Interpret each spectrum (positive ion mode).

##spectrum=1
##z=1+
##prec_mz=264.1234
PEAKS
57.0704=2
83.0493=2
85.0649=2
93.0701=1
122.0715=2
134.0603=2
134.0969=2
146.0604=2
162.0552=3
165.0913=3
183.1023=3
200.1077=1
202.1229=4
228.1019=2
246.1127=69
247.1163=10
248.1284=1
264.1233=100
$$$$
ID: C14H18NO4+; most likely C14H17NO4 as [M+H]+. No structure assigned. Estimated probability 0.93. Observed at 254 s.
Assigned peaks: 162.0552 = C9H8NO2+; 165.0913 = C10H13O2+ (C4H5NO2 lost); 183.1023 = C10H15O3+ (C4H3NO lost); 202.1229 = C13H16NO+ (CH2O3 lost); 246.1127 = C14H16NO3+ (H2O lost); 264.1233 = C14H18NO4+ (precursor)

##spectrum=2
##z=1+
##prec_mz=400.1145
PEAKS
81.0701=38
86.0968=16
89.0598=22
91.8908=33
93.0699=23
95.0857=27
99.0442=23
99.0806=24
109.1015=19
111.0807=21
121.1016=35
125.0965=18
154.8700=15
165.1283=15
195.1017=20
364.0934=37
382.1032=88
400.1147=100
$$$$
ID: Ion C19H18N3O7+; neutral C19H17N3O7, RDBE 13; structure open. Observed at 254 s.
Assigned peaks: 81.0701 = C6H9+; 89.0598 = C4H9O2+; 93.0699 = C7H9+; 95.0857 = C7H11+; 99.0442 = C5H7O2+; 99.0806 = C6H11O+; 111.0807 = C7H11O+; 121.1016 = C9H13+; 364.0934 = C19H14N3O5+ (2 H2O lost); 382.1032 = C19H16N3O6+ (H2O lost); 400.1147 = C19H18N3O7+ (precursor)

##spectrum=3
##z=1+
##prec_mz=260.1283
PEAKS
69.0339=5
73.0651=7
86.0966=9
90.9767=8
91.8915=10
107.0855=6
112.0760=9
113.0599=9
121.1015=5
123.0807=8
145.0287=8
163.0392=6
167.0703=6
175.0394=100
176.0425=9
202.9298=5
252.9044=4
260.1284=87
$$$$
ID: Composition C15H18NO3+; not identified further. Estimated probability 1.00. Observed at 255 s.
Assigned peaks: 69.0339 = C4H5O+; 73.0651 = C4H9O+; 86.0966 = C5H12N+; 107.0855 = C8H11+; 112.0760 = C6H10NO+; 113.0599 = C6H9O2+; 121.1015 = C9H13+; 123.0807 = C8H11O+; 145.0287 = C9H5O2+; 163.0392 = C9H7O3+ (C6H11N lost); 167.0703 = C9H11O3+ (C6H7N lost); 175.0394 = C10H7O3+ (C5H11N lost); 260.1284 = C15H18NO3+ (precursor)

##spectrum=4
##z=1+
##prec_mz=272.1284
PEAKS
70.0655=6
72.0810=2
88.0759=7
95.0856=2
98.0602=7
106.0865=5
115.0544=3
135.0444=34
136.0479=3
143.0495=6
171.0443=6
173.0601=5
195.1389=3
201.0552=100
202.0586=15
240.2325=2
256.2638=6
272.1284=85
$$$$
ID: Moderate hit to Piperyline, O=C(C=CC=Cc1ccc2c(c1)OCO2)N1CCCC1; C16H17NO3 as [M+H]+. The formula is firmer than the structure. Belongs to Organoheterocyclic compounds > Benzodioxoles. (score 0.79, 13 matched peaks). Observed at 256 s.
Assigned peaks: 98.0602 = C5H8NO+; 115.0544 = C9H7+; 135.0444 = C8H7O2+; 143.0495 = C10H7O+; 171.0443 = C11H7O2+; 173.0601 = C11H9O2+ (C5H9NO lost); 201.0552 = C12H9O3+ (C4H9N lost); 272.1284 = C16H18NO3+ (precursor)

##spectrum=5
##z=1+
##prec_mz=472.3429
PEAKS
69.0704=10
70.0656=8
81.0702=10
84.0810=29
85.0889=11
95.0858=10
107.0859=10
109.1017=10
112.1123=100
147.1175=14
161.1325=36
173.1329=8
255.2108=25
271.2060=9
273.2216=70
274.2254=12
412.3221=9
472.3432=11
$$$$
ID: Tentative composition C29H46NO4+. Estimated probability 0.57. Observed at 259 s.
Assigned peaks: 69.0704 = C5H9+; 70.0656 = C4H8N+; 81.0702 = C6H9+; 84.0810 = C5H10N+; 95.0858 = C7H11+; 107.0859 = C8H11+; 109.1017 = C8H13+; 112.1123 = C7H14N+; 147.1175 = C11H15+; 161.1325 = C12H17+; 173.1329 = C13H17+; 255.2108 = C19H27+; 271.2060 = C19H27O+; 273.2216 = C19H29O+; 412.3221 = C27H42NO2+ (C2H4O2 lost); 472.3432 = C29H46NO4+ (precursor)

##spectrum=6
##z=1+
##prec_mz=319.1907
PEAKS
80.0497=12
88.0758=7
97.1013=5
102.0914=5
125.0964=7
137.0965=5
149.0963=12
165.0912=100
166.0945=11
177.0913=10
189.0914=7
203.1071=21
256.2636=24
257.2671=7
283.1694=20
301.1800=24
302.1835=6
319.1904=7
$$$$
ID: C19H27O4+; most likely C19H26O4 as [M+H]+. No structure assigned. Estimated probability 0.83. Observed at 260 s.
Assigned peaks: 97.1013 = C7H13+; 125.0964 = C8H13O+; 137.0965 = C9H13O+; 149.0963 = C10H13O+; 165.0912 = C10H13O2+; 177.0913 = C11H13O2+; 189.0914 = C12H13O2+; 203.1071 = C13H15O2+; 283.1694 = C19H23O2+ (2 H2O lost); 301.1800 = C19H25O3+ (H2O lost); 319.1904 = C19H27O4+ (precursor)
Possible structures for C19H26O4 [M+H]+ (probability): Cc1c(C)c2c(c(C)c1O)C=CC(C)(CCCC(C)C(=O)O)O2 (in silico) 12%; other 88%

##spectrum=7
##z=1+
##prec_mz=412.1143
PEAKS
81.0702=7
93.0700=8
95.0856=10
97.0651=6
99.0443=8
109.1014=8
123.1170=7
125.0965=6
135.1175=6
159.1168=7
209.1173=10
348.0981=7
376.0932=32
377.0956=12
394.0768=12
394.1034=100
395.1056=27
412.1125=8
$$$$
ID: Ion C20H18N3O7+; neutral C20H17N3O7, RDBE 14; structure open. Observed at 261 s.
Assigned peaks: 81.0702 = C6H9+; 93.0700 = C7H9+; 95.0856 = C7H11+; 97.0651 = C6H9O+; 99.0443 = C5H7O2+; 348.0981 = C19H14N3O4+ (CH2O2 + H2O lost); 376.0932 = C20H14N3O5+ (2 H2O lost); 394.1034 = C20H16N3O6+ (H2O lost); 412.1125 = C20H18N3O7+ (precursor)

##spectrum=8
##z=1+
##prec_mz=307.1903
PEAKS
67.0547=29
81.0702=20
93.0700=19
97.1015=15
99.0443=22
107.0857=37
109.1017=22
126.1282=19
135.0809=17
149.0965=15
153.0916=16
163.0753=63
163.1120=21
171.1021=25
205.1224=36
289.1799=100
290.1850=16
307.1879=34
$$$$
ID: Composition C18H27O4+; not identified further. Estimated probability 1.00. Observed at 265 s.
Assigned peaks: 67.0547 = C5H7+; 81.0702 = C6H9+; 93.0700 = C7H9+; 97.1015 = C7H13+; 99.0443 = C5H7O2+; 107.0857 = C8H11+; 109.1017 = C8H13+; 135.0809 = C9H11O+; 149.0965 = C10H13O+; 153.0916 = C9H13O2+; 163.0753 = C10H11O2+; 163.1120 = C11H15O+; 171.1021 = C9H15O3+; 205.1224 = C13H17O2+; 289.1799 = C18H25O3+ (H2O lost); 307.1879 = C18H27O4+ (precursor)

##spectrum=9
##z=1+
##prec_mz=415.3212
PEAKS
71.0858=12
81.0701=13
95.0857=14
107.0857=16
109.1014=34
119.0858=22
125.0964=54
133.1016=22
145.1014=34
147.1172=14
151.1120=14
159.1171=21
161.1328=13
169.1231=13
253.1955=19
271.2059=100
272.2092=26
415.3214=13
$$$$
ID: Composition C27H43O3+; not identified further. Estimated probability 1.00. Observed at 266 s.
Assigned peaks: 71.0858 = C5H11+; 81.0701 = C6H9+; 95.0857 = C7H11+; 107.0857 = C8H11+; 109.1014 = C8H13+; 119.0858 = C9H11+; 125.0964 = C8H13O+; 133.1016 = C10H13+; 145.1014 = C11H13+; 147.1172 = C11H15+; 151.1120 = C10H15O+; 159.1171 = C12H15+; 161.1328 = C12H17+; 169.1231 = C10H17O2+; 253.1955 = C19H25+; 271.2059 = C19H27O+; 415.3214 = C27H43O3+ (precursor)

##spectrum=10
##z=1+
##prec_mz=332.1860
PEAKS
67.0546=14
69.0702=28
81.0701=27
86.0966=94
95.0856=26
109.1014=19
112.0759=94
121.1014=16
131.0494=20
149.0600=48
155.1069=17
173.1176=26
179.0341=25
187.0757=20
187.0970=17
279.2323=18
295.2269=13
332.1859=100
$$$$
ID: Composition C19H26NO4+; not identified further. Likely class: Benzodioxoles. Estimated probability 1.00. Observed at 267 s.
Assigned peaks: 67.0546 = C5H7+; 69.0702 = C5H9+; 81.0701 = C6H9+; 86.0966 = C5H12N+; 95.0856 = C7H11+; 109.1014 = C8H13+; 112.0759 = C6H10NO+; 121.1014 = C9H13+; 131.0494 = C9H7O+; 149.0600 = C9H9O2+; 155.1069 = C9H15O2+; 173.1176 = C9H17O3+; 179.0341 = C9H7O4+; 187.0757 = C12H11O2+; 187.0970 = C9H15O4+; 332.1859 = C19H26NO4+ (precursor)

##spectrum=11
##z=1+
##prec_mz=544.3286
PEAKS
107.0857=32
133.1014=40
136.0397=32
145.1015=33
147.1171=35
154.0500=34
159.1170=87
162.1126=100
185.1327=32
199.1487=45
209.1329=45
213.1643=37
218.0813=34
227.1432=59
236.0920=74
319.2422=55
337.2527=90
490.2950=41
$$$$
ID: C31H46NO7+; most likely C31H45NO7 as [M+H]+. No structure assigned. Likely class: Steroids and steroid derivatives. Estimated probability 0.90. Observed at 267 s.
Assigned peaks: 107.0857 = C8H11+; 133.1014 = C10H13+; 136.0397 = C7H6NO2+; 145.1015 = C11H13+; 147.1171 = C11H15+; 154.0500 = C7H8NO3+; 159.1170 = C12H15+; 162.1126 = C7H16NO3+; 185.1327 = C14H17+; 199.1487 = C15H19+; 209.1329 = C16H17+; 213.1643 = C16H21+; 218.0813 = C12H12NO3+; 227.1432 = C16H19O+; 236.0920 = C12H14NO4+; 319.2422 = C24H31+; 337.2527 = C24H33O+; 490.2950 = C31H40NO4+ (3 H2O lost)
Possible structures for C31H45NO7 [M+H]+ (probability): CC(CCC(=O)Nc1ccc(O)c(C(=O)O)c1)C1CCC2C3C(O)CC4CC(O)CCC4(C)C3CC(O)C12C (in silico) 17%; other 83%

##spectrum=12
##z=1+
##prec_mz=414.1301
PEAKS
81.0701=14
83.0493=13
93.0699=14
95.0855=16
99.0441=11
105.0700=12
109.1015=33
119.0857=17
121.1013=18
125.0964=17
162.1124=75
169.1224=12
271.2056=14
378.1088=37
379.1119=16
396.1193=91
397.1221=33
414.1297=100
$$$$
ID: Tentative composition C20H20N3O7+. Estimated probability 0.59. Observed at 269 s.
Assigned peaks: 81.0701 = C6H9+; 83.0493 = C5H7O+; 93.0699 = C7H9+; 95.0855 = C7H11+; 99.0441 = C5H7O2+; 105.0700 = C8H9+; 109.1015 = C8H13+; 119.0857 = C9H11+; 121.1013 = C9H13+; 125.0964 = C8H13O+; 378.1088 = C20H16N3O5+ (2 H2O lost); 396.1193 = C20H18N3O6+ (H2O lost); 414.1297 = C20H20N3O7+ (precursor)

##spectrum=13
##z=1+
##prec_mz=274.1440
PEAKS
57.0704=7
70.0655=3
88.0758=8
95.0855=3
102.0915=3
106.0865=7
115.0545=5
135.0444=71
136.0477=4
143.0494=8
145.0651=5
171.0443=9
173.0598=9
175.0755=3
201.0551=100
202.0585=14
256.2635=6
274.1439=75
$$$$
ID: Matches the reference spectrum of Piperlonguminine. Formula C16H19NO3, ion [M+H]+, structure CC(C)CNC(=O)C=CC=Cc1ccc2c(c1)OCO2. No standard was run, so an isomer is possible. Compound class: Organoheterocyclic compounds / Benzodioxoles. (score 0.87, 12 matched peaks). Observed at 271 s.
Assigned peaks: 57.0704 = C4H9+ (piece *CC(C)C); 115.0545 = C9H7+; 135.0444 = C8H7O2+; 143.0494 = C10H7O+; 145.0651 = C10H9O+; 171.0443 = C11H7O2+; 173.0598 = C11H9O2+ (piece *C=CC=Cc1ccc2c(c1)OCO2); 175.0755 = C11H11O2+ (piece *C=CC=Cc1ccc2c(c1)OCO2); 201.0551 = C12H9O3+ (piece *C(=O)C=CC=Cc1ccc2c(c1)OCO2); 274.1439 = C16H20NO3+ (precursor)

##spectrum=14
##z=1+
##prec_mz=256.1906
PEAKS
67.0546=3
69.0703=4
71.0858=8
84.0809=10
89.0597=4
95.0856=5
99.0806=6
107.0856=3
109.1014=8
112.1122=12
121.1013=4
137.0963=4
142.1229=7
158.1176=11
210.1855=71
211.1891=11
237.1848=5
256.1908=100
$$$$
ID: C14H26NO3+; most likely C14H25NO3 as [M+H]+. No structure assigned. Likely class: Carboxylic acids and derivatives. Estimated probability 0.95. Observed at 275 s.
Assigned peaks: 67.0546 = C5H7+; 69.0703 = C5H9+; 71.0858 = C5H11+; 84.0809 = C5H10N+; 95.0856 = C7H11+; 99.0806 = C6H11O+; 107.0856 = C8H11+; 109.1014 = C8H13+; 112.1122 = C7H14N+; 121.1013 = C9H13+; 137.0963 = C9H13O+; 142.1229 = C8H16NO+; 158.1176 = C8H16NO2+ (C6H10O lost); 210.1855 = C13H24NO+ (CH2O2 lost); 256.1908 = C14H26NO3+ (precursor)

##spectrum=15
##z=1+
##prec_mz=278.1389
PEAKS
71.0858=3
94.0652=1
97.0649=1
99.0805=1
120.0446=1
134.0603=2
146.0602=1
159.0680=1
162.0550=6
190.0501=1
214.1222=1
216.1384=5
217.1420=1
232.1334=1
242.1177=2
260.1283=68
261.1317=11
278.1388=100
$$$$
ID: C15H20NO4+; most likely C15H19NO4 as [M+H]+. No structure assigned. Estimated probability 0.95. Observed at 275 s.
Assigned peaks: 71.0858 = C5H11+; 162.0550 = C9H8NO2+; 216.1384 = C14H18NO+ (CH2O3 lost); 260.1283 = C15H18NO3+ (H2O lost); 278.1388 = C15H20NO4+ (precursor)

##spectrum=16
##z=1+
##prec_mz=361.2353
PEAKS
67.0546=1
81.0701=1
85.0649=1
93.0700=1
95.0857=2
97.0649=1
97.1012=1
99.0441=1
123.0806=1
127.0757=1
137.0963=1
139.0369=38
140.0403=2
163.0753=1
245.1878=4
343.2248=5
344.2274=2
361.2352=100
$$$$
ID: C20H34NaO4+; most likely C20H34O4 as [M+Na]+. No structure assigned. Estimated probability 0.96. Observed at 275 s.
Assigned peaks: 95.0857 = C7H11+; 139.0369 = C5H8NaO3+; 245.1878 = C15H26NaO+; 343.2248 = C20H32NaO3+ (H2O lost); 361.2352 = C20H34NaO4+ (precursor)

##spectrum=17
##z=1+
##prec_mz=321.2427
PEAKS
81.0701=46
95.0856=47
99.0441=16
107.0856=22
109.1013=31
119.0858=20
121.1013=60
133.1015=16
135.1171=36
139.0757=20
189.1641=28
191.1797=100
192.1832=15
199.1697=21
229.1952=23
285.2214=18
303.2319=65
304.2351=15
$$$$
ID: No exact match. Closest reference: Sclareolide, CC1(C)CCCC2(C)C1CCC1(C)OC(=O)CC12 ([M+H]+ 251.2006), shifted by +70.0419 (+C4H6O). So [M+H]+ of C20H32O3. The scaffold is a hypothesis. Observed at 276 s.
Assigned peaks: 81.0701 = C6H9+; 95.0856 = C7H11+; 107.0856 = C8H11+; 109.1013 = C8H13+; 119.0858 = C9H11+; 121.1013 = C9H13+; 133.1015 = C10H13+; 135.1171 = C10H15+; 139.0757 = C8H11O2+; 189.1641 = C14H21+; 191.1797 = C14H23+; 285.2214 = C20H29O+ (2 H2O lost); 303.2319 = C20H31O2+ (H2O lost)

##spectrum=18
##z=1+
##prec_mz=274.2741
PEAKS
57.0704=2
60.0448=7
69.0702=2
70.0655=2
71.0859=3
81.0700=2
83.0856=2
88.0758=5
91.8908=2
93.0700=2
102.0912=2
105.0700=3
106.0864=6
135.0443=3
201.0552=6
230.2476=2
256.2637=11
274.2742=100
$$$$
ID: Composition C16H36NO2+; not identified further. Likely class: Fatty Acyls. Estimated probability 1.00. Observed at 277 s.
Assigned peaks: 57.0704 = C4H9+; 60.0448 = C2H6NO+; 69.0702 = C5H9+; 70.0655 = C4H8N+; 71.0859 = C5H11+; 81.0700 = C6H9+; 83.0856 = C6H11+; 88.0758 = C4H10NO+; 93.0700 = C7H9+; 102.0912 = C5H12NO+; 106.0864 = C4H12NO2+; 230.2476 = C14H32NO+ (C2H4O lost); 256.2637 = C16H34NO+ (H2O lost); 274.2742 = C16H36NO2+ (precursor)
Possible structures (probability): Palmitic acid, CCCCCCCCCCCCCCCC(=O)O as [M+NH4]+ 30%; Lauryldiethanolamine, CCCCCCCCCCCCN(CCO)CCO as [M+H]+ 16%; other 54%

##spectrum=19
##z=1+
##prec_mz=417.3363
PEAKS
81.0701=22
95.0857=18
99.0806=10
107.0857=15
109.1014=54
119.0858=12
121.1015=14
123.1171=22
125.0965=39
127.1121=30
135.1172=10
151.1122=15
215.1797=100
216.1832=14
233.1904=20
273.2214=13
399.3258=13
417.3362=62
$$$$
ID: Composition C27H45O3+; not identified further. Estimated probability 1.00. Observed at 278 s.
Assigned peaks: 81.0701 = C6H9+; 95.0857 = C7H11+; 99.0806 = C6H11O+; 107.0857 = C8H11+; 109.1014 = C8H13+; 119.0858 = C9H11+; 121.1015 = C9H13+; 123.1171 = C9H15+; 125.0965 = C8H13O+; 127.1121 = C8H15O+; 135.1172 = C10H15+; 151.1122 = C10H15O+; 215.1797 = C16H23+; 233.1904 = C16H25O+; 273.2214 = C19H29O+; 399.3258 = C27H43O2+ (H2O lost); 417.3362 = C27H45O3+ (precursor)

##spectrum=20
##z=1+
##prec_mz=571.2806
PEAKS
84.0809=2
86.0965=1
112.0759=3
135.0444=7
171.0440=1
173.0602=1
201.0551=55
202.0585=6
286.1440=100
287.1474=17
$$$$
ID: Composition C34H39N2O6+; not identified further. Likely class: Benzodioxoles. Estimated probability 1.00. Observed at 278 s.
Assigned peaks: 135.0444 = C8H7O2+; 201.0551 = C12H9O3+; 286.1440 = C17H20NO3+

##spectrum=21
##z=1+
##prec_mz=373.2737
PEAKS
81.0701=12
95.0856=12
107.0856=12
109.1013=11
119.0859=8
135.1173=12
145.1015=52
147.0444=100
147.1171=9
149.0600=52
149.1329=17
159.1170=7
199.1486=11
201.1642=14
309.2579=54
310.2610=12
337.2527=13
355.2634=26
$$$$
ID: Composition C24H37O3+; not identified further. Likely class: Steroids and steroid derivatives. Estimated probability 1.00. Observed at 283 s.
Assigned peaks: 81.0701 = C6H9+; 95.0856 = C7H11+; 107.0856 = C8H11+; 109.1013 = C8H13+; 119.0859 = C9H11+; 135.1173 = C10H15+; 145.1015 = C11H13+; 147.0444 = C9H7O2+; 147.1171 = C11H15+; 149.0600 = C9H9O2+; 149.1329 = C11H17+; 159.1170 = C12H15+; 199.1486 = C15H19+; 201.1642 = C15H21+; 309.2579 = C23H33+ (CH2O2 + H2O lost); 337.2527 = C24H33O+ (2 H2O lost); 355.2634 = C24H35O2+ (H2O lost)

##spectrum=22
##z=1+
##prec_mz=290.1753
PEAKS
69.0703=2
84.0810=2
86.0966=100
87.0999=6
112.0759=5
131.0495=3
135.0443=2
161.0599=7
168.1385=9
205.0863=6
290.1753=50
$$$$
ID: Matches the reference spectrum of Tetrahydropiperine. Formula C17H23NO3, ion [M+H]+, structure O=C(CCCCc1ccc2c(c1)OCO2)N1CCCCC1. Belongs to Organoheterocyclic compounds / Benzodioxoles. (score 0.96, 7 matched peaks). Observed at 285 s.
Assigned peaks: 69.0703 = C5H9+; 84.0810 = C5H10N+ tetrahydropyridinium (piperidine type); 86.0966 = C5H12N+ (piece *N1CCCCC1); 112.0759 = C6H10NO+ (piece *C(=O)N1CCCCC1); 131.0495 = C9H7O+; 135.0443 = C8H7O2+ methylenedioxybenzyl or methoxybenzoyl; 161.0599 = C10H9O2+; 168.1385 = C10H18NO+ (piece *CCCCC(=O)N1CCCCC1); 205.0863 = C12H13O3+ (piece *C(=O)CCCCc1ccc2c(c1)OCO2); 290.1753 = C17H24NO3+ (precursor)

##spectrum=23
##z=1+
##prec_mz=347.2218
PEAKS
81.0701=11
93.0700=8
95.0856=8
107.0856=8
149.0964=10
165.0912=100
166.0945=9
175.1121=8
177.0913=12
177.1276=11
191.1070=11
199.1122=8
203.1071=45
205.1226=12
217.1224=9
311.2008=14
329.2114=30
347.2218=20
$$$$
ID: C21H31O4+; most likely C21H30O4 as [M+H]+. No structure assigned. Estimated probability 0.96. Observed at 288 s.
Assigned peaks: 81.0701 = C6H9+; 93.0700 = C7H9+; 95.0856 = C7H11+; 107.0856 = C8H11+; 149.0964 = C10H13O+; 165.0912 = C10H13O2+; 175.1121 = C12H15O+; 177.0913 = C11H13O2+; 177.1276 = C12H17O+; 191.1070 = C12H15O2+; 199.1122 = C14H15O+; 203.1071 = C13H15O2+; 205.1226 = C13H17O2+; 217.1224 = C14H17O2+; 311.2008 = C21H27O2+ (2 H2O lost); 329.2114 = C21H29O3+ (H2O lost); 347.2218 = C21H31O4+ (precursor)
Possible structures for C21H30O4 [M+H]+ (probability): Cc1c(C)c2c(c(C)c1O)C=CC(C)(CCCC(C)CCC(=O)O)O2 (in silico) 13%; other 87%

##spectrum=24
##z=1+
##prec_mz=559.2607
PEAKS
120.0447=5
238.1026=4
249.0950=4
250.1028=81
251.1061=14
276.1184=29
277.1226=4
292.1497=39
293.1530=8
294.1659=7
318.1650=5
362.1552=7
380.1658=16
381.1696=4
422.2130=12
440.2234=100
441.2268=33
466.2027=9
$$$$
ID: C33H36FN2O5+; most likely C33H35FN2O5 as [M+H]+. No structure assigned. Likely class: Pyrroles. Estimated probability 1.00. Observed at 291 s.
Assigned peaks: 120.0447 = C7H6NO+; 238.1026 = C16H13FN+; 250.1028 = C17H13FN+; 276.1184 = C19H15FN+; 292.1497 = C20H19FN+; 294.1659 = C20H21FN+; 318.1650 = C22H21FN+

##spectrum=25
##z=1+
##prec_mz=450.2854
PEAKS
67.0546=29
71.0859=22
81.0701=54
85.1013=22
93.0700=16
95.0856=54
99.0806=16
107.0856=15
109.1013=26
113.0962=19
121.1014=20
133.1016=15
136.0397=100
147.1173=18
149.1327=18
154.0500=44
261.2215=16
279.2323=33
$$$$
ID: Composition C25H40NO6+; not identified further. Estimated probability 1.00. Observed at 294 s.
Assigned peaks: 67.0546 = C5H7+; 71.0859 = C5H11+; 81.0701 = C6H9+; 85.1013 = C6H13+; 93.0700 = C7H9+; 95.0856 = C7H11+; 99.0806 = C6H11O+; 107.0856 = C8H11+; 109.1013 = C8H13+; 113.0962 = C7H13O+; 121.1014 = C9H13+; 133.1016 = C10H13+; 136.0397 = C7H6NO2+; 147.1173 = C11H15+; 149.1327 = C11H17+; 154.0500 = C7H8NO3+; 261.2215 = C18H29O+; 279.2323 = C18H31O2+

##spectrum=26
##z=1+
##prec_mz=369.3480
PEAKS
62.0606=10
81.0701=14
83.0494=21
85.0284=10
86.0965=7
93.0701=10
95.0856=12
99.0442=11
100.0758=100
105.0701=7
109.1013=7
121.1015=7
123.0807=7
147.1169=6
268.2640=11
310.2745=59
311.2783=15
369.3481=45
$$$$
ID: Composition C22H45N2O2+; not identified further. Estimated probability 0.93. Observed at 297 s.
Assigned peaks: 62.0606 = C2H8NO+; 81.0701 = C6H9+; 83.0494 = C5H7O+; 85.0284 = C4H5O2+; 86.0965 = C5H12N+; 93.0701 = C7H9+; 95.0856 = C7H11+; 99.0442 = C5H7O2+; 100.0758 = C5H10NO+; 105.0701 = C8H9+; 109.1013 = C8H13+; 121.1015 = C9H13+; 123.0807 = C8H11O+; 147.1169 = C11H15+; 268.2640 = C17H34NO+; 310.2745 = C19H36NO2+ (C3H9N lost); 369.3481 = C22H45N2O2+ (precursor)

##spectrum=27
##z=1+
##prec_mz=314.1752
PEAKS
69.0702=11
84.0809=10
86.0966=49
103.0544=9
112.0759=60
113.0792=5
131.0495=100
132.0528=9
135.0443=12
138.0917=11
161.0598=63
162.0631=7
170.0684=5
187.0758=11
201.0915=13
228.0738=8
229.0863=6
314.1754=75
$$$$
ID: Composition C19H24NO3+; not identified further. Likely class: Benzodioxoles. Estimated probability 1.00. Observed at 299 s.
Assigned peaks: 69.0702 = C5H9+; 84.0809 = C5H10N+; 86.0966 = C5H12N+; 103.0544 = C8H7+; 112.0759 = C6H10NO+; 131.0495 = C9H7O+; 135.0443 = C8H7O2+; 138.0917 = C8H12NO+; 161.0598 = C10H9O2+; 187.0758 = C12H11O2+; 201.0915 = C13H13O2+; 229.0863 = C14H13O3+ (C5H11N lost); 314.1754 = C19H24NO3+ (precursor)

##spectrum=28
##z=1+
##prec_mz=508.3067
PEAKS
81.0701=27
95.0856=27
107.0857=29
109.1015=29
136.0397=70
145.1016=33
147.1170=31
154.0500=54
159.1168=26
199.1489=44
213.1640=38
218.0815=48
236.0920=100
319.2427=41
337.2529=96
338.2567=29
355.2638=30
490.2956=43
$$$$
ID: Composition C31H42NO5+; not identified further. Likely class: Steroids and steroid derivatives. Estimated probability 0.92. Observed at 299 s.
Assigned peaks: 81.0701 = C6H9+; 95.0856 = C7H11+; 107.0857 = C8H11+; 109.1015 = C8H13+; 136.0397 = C7H6NO2+; 145.1016 = C11H13+; 147.1170 = C11H15+; 154.0500 = C7H8NO3+; 159.1168 = C12H15+; 199.1489 = C15H19+; 213.1640 = C16H21+; 218.0815 = C12H12NO3+; 236.0920 = C12H14NO4+; 319.2427 = C24H31+; 337.2529 = C24H33O+; 355.2638 = C24H35O2+; 490.2956 = C31H40NO4+ (H2O lost)

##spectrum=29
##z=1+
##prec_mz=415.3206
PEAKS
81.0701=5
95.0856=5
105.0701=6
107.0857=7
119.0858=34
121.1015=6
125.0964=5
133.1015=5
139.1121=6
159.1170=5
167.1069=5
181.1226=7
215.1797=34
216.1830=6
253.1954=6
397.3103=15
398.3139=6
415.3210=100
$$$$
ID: Composition C27H43O3+; not identified further. Estimated probability 1.00. Observed at 299 s.
Assigned peaks: 81.0701 = C6H9+; 95.0856 = C7H11+; 105.0701 = C8H9+; 107.0857 = C8H11+; 119.0858 = C9H11+; 121.1015 = C9H13+; 125.0964 = C8H13O+; 133.1015 = C10H13+; 139.1121 = C9H15O+; 159.1170 = C12H15+; 167.1069 = C10H15O2+; 181.1226 = C11H17O2+; 215.1797 = C16H23+; 253.1954 = C19H25+; 397.3103 = C27H41O2+ (H2O lost); 415.3210 = C27H43O3+ (precursor)

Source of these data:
Source: Homo sapiens
Acquired on: Q Exactive
Study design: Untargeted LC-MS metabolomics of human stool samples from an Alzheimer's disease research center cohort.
Material: stool
Study: U19 Stanford ADRC Samples
Tags: metabolomics, stool samples
